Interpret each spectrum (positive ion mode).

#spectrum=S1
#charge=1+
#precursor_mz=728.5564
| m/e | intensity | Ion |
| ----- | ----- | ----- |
| 589.5562 | 5 | C39H73O3+ |
| 587.5339 | 3 |  |
| 585.5172 | 2 |  |
| 392.2885 | 8 |  |
| 390.2809 | 4 |  |
| 364.2898 | 3 |  |
| 364.2646 | 3 |  |
| 363.2860 | 9 |  |
| 341.3025 | 3 |  |
| 340.2977 | 4 |  |
| 339.2878 | 32 | C21H39O3+ |
| 338.2747 | 7 |  |
| 337.2718 | 31 | C21H37O3+ |
| 307.2943 | 2 |  |
| 294.3146 | 5 | C20H40N+ |
| 279.2657 | 3 |  |
| 265.2459 | 2 |  |
| 184.0728 | 100 |  |
| 97.1005 | 3 |  |
//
Composition C41H79NO7P+; not identified further. Class: Glycerophospholipids. Estimated probability 1.00. Observed at 443 s.

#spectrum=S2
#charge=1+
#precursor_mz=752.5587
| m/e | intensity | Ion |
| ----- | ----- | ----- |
| 749.6208 | 10 |  |
| 748.6068 | 12 |  |
| 614.5577 | 7 |  |
| 613.5527 | 16 | C41H73O3+ |
| 611.5444 | 9 |  |
| 607.5531 | 9 |  |
| 482.3253 | 14 |  |
| 418.3091 | 6 |  |
| 392.2883 | 20 |  |
| 389.2992 | 9 |  |
| 387.2897 | 6 | C25H39O3+ |
| 363.2870 | 25 |  |
| 362.2707 | 28 |  |
| 361.2718 | 80 | C23H37O3+ |
| 341.3035 | 18 | C21H41O3+ |
| 339.2981 | 8 |  |
| 337.2754 | 10 |  |
| 330.2698 | 10 |  |
| 307.2966 | 9 |  |
| 269.2279 | 8 |  |
| 259.2469 | 6 |  |
| 203.1801 | 8 |  |
| 186.0804 | 8 |  |
| 185.0752 | 25 |  |
| 184.0730 | 100 |  |
| 155.1758 | 7 |  |
| 123.0812 | 7 |  |
| 121.1021 | 9 |  |
//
Composition C43H79NO7P+; not identified further. Estimated probability 0.99. Observed at 445 s.

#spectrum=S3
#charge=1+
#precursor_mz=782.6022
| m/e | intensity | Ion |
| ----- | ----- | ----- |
| 782.5979 | 10 | C45H85NO7P+ precursor |
| 644.5947 | 6 | C42H78NO3+ |
| 642.5767 | 7 |  |
| 641.5850 | 9 | C43H77O3+ |
| 640.5905 | 5 |  |
| 639.5606 | 14 |  |
| 601.5320 | 8 |  |
| 420.3277 | 7 |  |
| 418.2994 | 5 |  |
| 392.2921 | 6 | C20H43NO4P+ |
| 391.3008 | 4 |  |
| 390.3082 | 16 |  |
| 389.3012 | 48 |  |
| 388.3021 | 5 |  |
| 364.2837 | 5 | C22H38NO3+ |
| 363.2905 | 10 |  |
| 362.2726 | 7 |  |
| 361.2758 | 10 | C26H35N+• |
| 339.2822 | 5 |  |
| 338.2750 | 9 |  |
| 337.2734 | 14 | C21H37O3+ |
| 204.0866 | 6 |  |
| 203.1792 | 5 | C15H23+ |
| 184.0732 | 100 |  |
| 161.1294 | 4 |  |
| 133.1018 | 4 | C10H13+ |
| 131.0847 | 5 | C10H11+ |
| 87.0713 | 5 |  |
//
Precursor ion composition C45H85NO7P+; no structure assigned. Observed at 451 s.

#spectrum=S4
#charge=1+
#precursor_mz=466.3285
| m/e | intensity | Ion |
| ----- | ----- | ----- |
| 466.3226 | 11 | C23H49NO6P+ precursor |
| 425.2971 | 4 |  |
| 392.2953 | 6 |  |
| 346.3234 | 3 |  |
| 340.3204 | 5 | C21H42NO2+ |
| 312.3261 | 25 | C20H42NO+ |
| 296.3210 | 4 |  |
| 295.3195 | 30 |  |
| 294.3157 | 100 | C20H40N+ |
| 292.2927 | 7 |  |
| 279.1153 | 3 |  |
| 268.3087 | 3 |  |
| 251.0216 | 4 |  |
| 239.1318 | 5 |  |
| 212.9706 | 4 |  |
| 210.9688 | 6 |  |
| 204.1367 | 3 |  |
| 190.9617 | 5 |  |
| 173.0225 | 9 |  |
| 172.9497 | 4 |  |
| 159.1179 | 3 |  |
| 155.0094 | 23 | C3H8O5P+ |
| 133.1034 | 4 |  |
| 124.0168 | 7 |  |
| 107.0831 | 4 |  |
| 98.9836 | 27 | H4O4P+ |
| 85.0769 | 5 |  |
| 84.0800 | 4 |  |
//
Likely formula C23H48NO6P ([M+H]+, ion C23H49NO6P+). Estimated probability 0.91. Observed at 453 s.
Candidates for C23H48NO6P [M+H]+, with the chance of each: 0.09 CCCCCCCCC=CCCCCCCCCNCCOP(=O)(O)OCC(O)CO (in silico) | 0.91 not listed

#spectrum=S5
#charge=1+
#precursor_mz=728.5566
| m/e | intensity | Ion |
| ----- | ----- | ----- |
| 591.5638 | 3 |  |
| 589.5497 | 3 |  |
| 587.5340 | 4 |  |
| 392.2942 | 5 | C27H38NO+ |
| 364.2880 | 2 |  |
| 363.2861 | 8 |  |
| 340.2912 | 5 |  |
| 339.2868 | 28 |  |
| 338.2742 | 3 |  |
| 337.2717 | 15 | C21H37O3+ |
| 308.2930 | 2 |  |
| 307.2943 | 3 |  |
| 295.3205 | 3 |  |
| 185.0806 | 3 |  |
| 184.0724 | 100 |  |
| 135.1155 | 3 |  |
| 109.1013 | 2 |  |
| 83.0841 | 3 |  |
//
Composition C41H79NO7P+; not identified further. Estimated probability 1.00. Observed at 457 s.

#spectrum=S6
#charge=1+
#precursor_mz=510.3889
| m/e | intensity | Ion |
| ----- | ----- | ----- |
| 510.3894 | 37 | C26H57NO6P+ precursor |
| 508.3760 | 25 |  |
| 492.3781 | 2 |  |
| 240.0979 | 16 |  |
| 185.0715 | 3 |  |
| 184.0720 | 100 |  |
| 181.0250 | 21 | C5H10O5P+ |
| 166.0563 | 2 |  |
| 124.9995 | 32 | C2H6O4P+ |
| 105.1086 | 2 |  |
| 104.1064 | 83 | C5H14NO+ |
| 98.9830 | 4 |  |
| 86.0956 | 9 |  |
//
Tentative: LPC O-18:0 (C26H56NO6P, [M+H]+). Observed at 463 s.

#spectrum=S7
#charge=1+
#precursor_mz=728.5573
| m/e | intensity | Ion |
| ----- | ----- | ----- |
| 589.5526 | 4 |  |
| 588.5356 | 2 |  |
| 587.5379 | 4 |  |
| 586.5159 | 2 |  |
| 392.2899 | 4 |  |
| 364.2854 | 3 |  |
| 363.2884 | 8 | C23H39O3+ |
| 340.2920 | 6 |  |
| 339.2881 | 29 | C21H39O3+ |
| 338.2710 | 4 |  |
| 337.2701 | 19 |  |
| 332.3012 | 2 |  |
| 307.2944 | 2 |  |
| 184.0726 | 100 |  |
| 137.1323 | 2 |  |
//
Composition C41H79NO7P+; not identified further. Estimated probability 1.00. Observed at 464 s.

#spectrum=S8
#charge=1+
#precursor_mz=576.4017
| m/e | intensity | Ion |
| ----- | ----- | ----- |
| 576.4055 | 10 | C30H59NO7P+ precursor |
| 558.4142 | 8 |  |
| 558.3843 | 8 |  |
| 530.2804 | 5 |  |
| 383.2060 | 4 |  |
| 295.1516 | 7 |  |
| 279.1926 | 5 |  |
| 258.1140 | 5 |  |
| 236.1290 | 6 |  |
| 211.0934 | 5 |  |
| 209.1153 | 5 |  |
| 203.1019 | 5 |  |
| 202.1678 | 4 |  |
| 185.0734 | 12 |  |
| 184.0730 | 100 |  |
| 181.0804 | 5 |  |
| 179.0643 | 7 |  |
| 172.9499 | 6 |  |
| 155.1076 | 6 |  |
| 153.0471 | 6 |  |
| 144.0630 | 5 |  |
| 127.0822 | 7 |  |
| 111.0776 | 5 |  |
| 109.0999 | 6 |  |
| 105.1078 | 5 |  |
| 104.1067 | 20 | C5H14NO+ |
| 103.0580 | 5 |  |
| 97.0635 | 5 |  |
//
lysophosphatidylcholine; LPC 22:2; C30H58NO7P; [M+H]+. The chain is known only by its carbons and double bonds. Observed at 466 s.

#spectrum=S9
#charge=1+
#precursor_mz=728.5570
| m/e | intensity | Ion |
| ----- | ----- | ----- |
| 589.5596 | 3 |  |
| 587.5453 | 4 |  |
| 586.5268 | 2 |  |
| 392.2932 | 6 | C27H38NO+ |
| 390.2794 | 2 |  |
| 364.2891 | 3 |  |
| 364.2638 | 4 |  |
| 363.2883 | 14 | C23H39O3+ |
| 361.2678 | 2 |  |
| 340.2938 | 6 |  |
| 339.2885 | 24 | C21H39O3+ |
| 338.2757 | 6 |  |
| 337.2739 | 23 | C21H37O3+ |
| 308.3005 | 2 |  |
| 307.2950 | 4 |  |
| 265.2520 | 3 |  |
| 247.2391 | 2 |  |
| 185.0769 | 4 |  |
| 184.0725 | 100 |  |
| 135.1189 | 2 |  |
| 95.0861 | 2 |  |
| 86.0956 | 3 |  |
//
Composition C41H79NO7P+; not identified further. Estimated probability 1.00. Observed at 468 s.

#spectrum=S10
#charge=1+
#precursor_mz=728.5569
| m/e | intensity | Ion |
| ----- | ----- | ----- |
| 591.5601 | 2 |  |
| 589.5537 | 4 |  |
| 587.5305 | 4 |  |
| 585.5242 | 3 |  |
| 393.2973 | 3 |  |
| 392.2923 | 6 |  |
| 390.2722 | 4 |  |
| 364.2932 | 6 |  |
| 363.2885 | 14 | C23H39O3+ |
| 340.2948 | 3 |  |
| 339.2870 | 28 |  |
| 338.2744 | 6 |  |
| 337.2711 | 16 |  |
| 307.2960 | 3 |  |
| 279.2680 | 3 |  |
| 185.0764 | 3 |  |
| 184.0725 | 100 |  |
| 184.0419 | 3 |  |
| 95.0851 | 6 | C7H11+ |
//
Composition C41H79NO7P+; not identified further. Estimated probability 1.00. Observed at 470 s.

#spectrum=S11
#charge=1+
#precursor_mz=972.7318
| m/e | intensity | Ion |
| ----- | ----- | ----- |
| 956.7438 | 5 |  |
| 955.7279 | 16 | C54H101NO12+• |
| 954.7305 | 18 |  |
| 742.5696 | 3 |  |
| 649.6480 | 3 |  |
| 648.6428 | 2 |  |
| 632.6213 | 12 |  |
| 631.6212 | 39 |  |
| 630.6169 | 100 | C42H80NO2+ |
| 627.5886 | 2 |  |
| 614.6147 | 3 |  |
| 613.6066 | 11 |  |
| 612.6023 | 15 |  |
| 605.2094 | 2 |  |
| 601.6265 | 4 |  |
| 600.6051 | 4 | C41H78NO+ |
| 492.3468 | 2 |  |
| 423.1047 | 3 |  |
| 283.2794 | 3 |  |
| 282.2843 | 7 |  |
| 266.2722 | 3 |  |
| 265.2722 | 7 |  |
| 264.2677 | 46 | C18H34N+ |
| 262.2528 | 2 |  |
| 225.1546 | 2 |  |
| 184.0725 | 2 |  |
//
Likely formula C54H101NO13 ([M+H]+, ion C54H102NO13+). Estimated probability 0.97. Observed at 474 s.

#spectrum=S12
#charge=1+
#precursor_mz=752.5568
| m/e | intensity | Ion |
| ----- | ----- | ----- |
| 748.6097 | 10 |  |
| 615.5667 | 3 |  |
| 613.5460 | 6 |  |
| 611.5333 | 7 |  |
| 609.5147 | 3 |  |
| 607.5522 | 3 |  |
| 466.3170 | 3 |  |
| 393.2940 | 3 |  |
| 392.2916 | 15 | C20H43NO4P+ |
| 390.2740 | 5 |  |
| 364.2902 | 4 |  |
| 363.2868 | 25 |  |
| 362.2766 | 10 |  |
| 361.2715 | 36 | C23H37O3+ |
| 339.2884 | 8 | C21H39O3+ |
| 337.2726 | 5 | C21H37O3+ |
| 307.2993 | 3 |  |
| 271.2396 | 3 |  |
| 269.2215 | 6 |  |
| 215.1357 | 3 |  |
| 203.1787 | 7 | C15H23+ |
| 188.1556 | 3 |  |
| 186.0748 | 7 |  |
| 185.0782 | 15 |  |
| 184.0724 | 100 |  |
| 175.1588 | 3 |  |
| 135.1164 | 4 |  |
| 123.0821 | 3 |  |
//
Composition C43H79NO7P+; not identified further. Estimated probability 0.99. Observed at 475 s.

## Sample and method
Organism or sample type: Homo sapiens
MS platform: maXis
Study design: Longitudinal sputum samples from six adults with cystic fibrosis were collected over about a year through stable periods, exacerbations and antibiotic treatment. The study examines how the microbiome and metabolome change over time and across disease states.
This injection: clinical group: cystic fibrosis; material: sputum; extract: ethyl acetate and methanol; method: Bruker maXis Impact II, C18 reversed-phase LC-MS/MS
Title: Longitudinal CF Sputum Samples
